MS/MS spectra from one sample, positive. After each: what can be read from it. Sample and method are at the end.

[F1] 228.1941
strong (>30%): 95.086 [C7H11+ (C6H15NO2 lost)] 175.149 [C13H19+ (2 H2O + NH3 lost)] 193.158 [C13H21O+ (H2O + NH3 lost)] 228.195 [C13H26NO2+ precursor]
medium (5-30%): 55.056 67.056 [C5H7+ (C8H19NO2 lost)] 81.071 [C6H9+ (C7H17NO2 lost)] 83.087 [C6H11+ (C7H15NO2 lost)] 97.104 109.102 [C8H13+ (C5H13NO2 lost)] 119.085 [C9H11+ (C4H15NO2 lost)] 123.117 [C9H15+ (C4H11NO2 lost)] 133.101 [C10H13+ (C3H13NO2 lost)] 149.061 151.149 [C11H19+ (C2H7NO2 lost)] 186.990 211.168 [C13H23O2+ (NH3 lost)]
weak (<5%): 79.056
Result: Ion formula C13H26NO2+; adduct and structure open. Likely class: Fatty Acyls. RT = 1109 s

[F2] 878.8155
strong (>30%): 577.517 [C37H69O4+] 579.532 [C37H71O4+] 878.815 [C55H108NO6+ precursor]
medium (5-30%): 327.254 [C19H35O4+] 605.545
weak (<5%): 253.257 488.397 577.643 577.689 607.561 [C39H75O4+]
Result: triacylglycerol; TG 52:1; C55H104O6; [M+NH4]+. Sum composition; the individual chains are not resolved. RT = 654 s

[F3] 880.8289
strong (>30%): 579.534 [C37H71O4+] 607.566 [C39H75O4+] 880.833 [C55H110NO6+ precursor]
Result: C55H110NO6+; most likely C55H106O6 as [M+NH4]+. No structure assigned. Likely class: Glycerolipids. RT = 658 s

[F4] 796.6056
strong (>30%): 607.566 [C39H75O4+ (C3H12NO6P lost)]
medium (5-30%): 779.582 [C42H84O10P+ (NH3 lost)] 796.607 [C42H87NO10P+ precursor]
Result: Fragments are those of a phosphatidylglycerol (or its isomer BMP). Mass fits PG 36:0, C42H83O10P, as [M+NH4]+. RT = 422 s

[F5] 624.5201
strong (>30%): 327.255 [C19H35O4+] 463.380 [C29H51O4+ (C8H19NO2 lost)] 624.520 [C37H70NO6+ precursor]
medium (5-30%): 88.112 [C5H14N+] 127.111 [C8H15O+] 589.606
weak (<5%): 233.082 391.282 435.343 491.429 537.403 571.558 607.394 607.555
Result: [M+NH4]+ of TG 34:2, C37H66O6 (rule-based lipid annotation). RT = 455 s

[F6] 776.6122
strong (>30%): 776.614 [C43H87NO8P+ precursor]
medium (5-30%): 184.073 [C5H15NO4P+]
weak (<5%): 281.053 299.078 341.016 342.019 355.069 356.074 357.066 371.098 372.102 373.095 430.094 431.086 445.128 447.118 609.260 773.749
Result: PC 35:0, C43H86NO8P, [M+H]+; phosphatidylcholine by its class-specific fragments. RT = 446 s

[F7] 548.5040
strong (>30%): 149.060 [C9H9O2+] 167.070 [C9H11O3+] 419.353 [C27H47O3+ (C8H19N lost)] 475.415 [C31H55O3+ (C4H11N lost)] 548.504 [C35H66NO3+ precursor]
medium (5-30%): 107.050 [C7H7O+] 163.111 [C11H15O+] 205.122 [C13H17O2+] 219.174 [C15H23O+] 531.478 [C35H63O3+ (NH3 lost)]
weak (<5%): 121.065
Result: Ion formula C35H66NO3+; adduct and structure open. Likely class: Fatty Acyls. RT = 492 s

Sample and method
Source: Homo sapiens
Study design: Human vitreous was collected during surgery from patients with different eye diseases and profiled for amino acids and lipids. The design compares diagnosis groups: epiretinal membrane, proliferative diabetic retinopathy and retinal detachment. No treatments were applied.
Sample: clinical group: epiretinal membrane; material: vitreous body; method: positive mode
Title: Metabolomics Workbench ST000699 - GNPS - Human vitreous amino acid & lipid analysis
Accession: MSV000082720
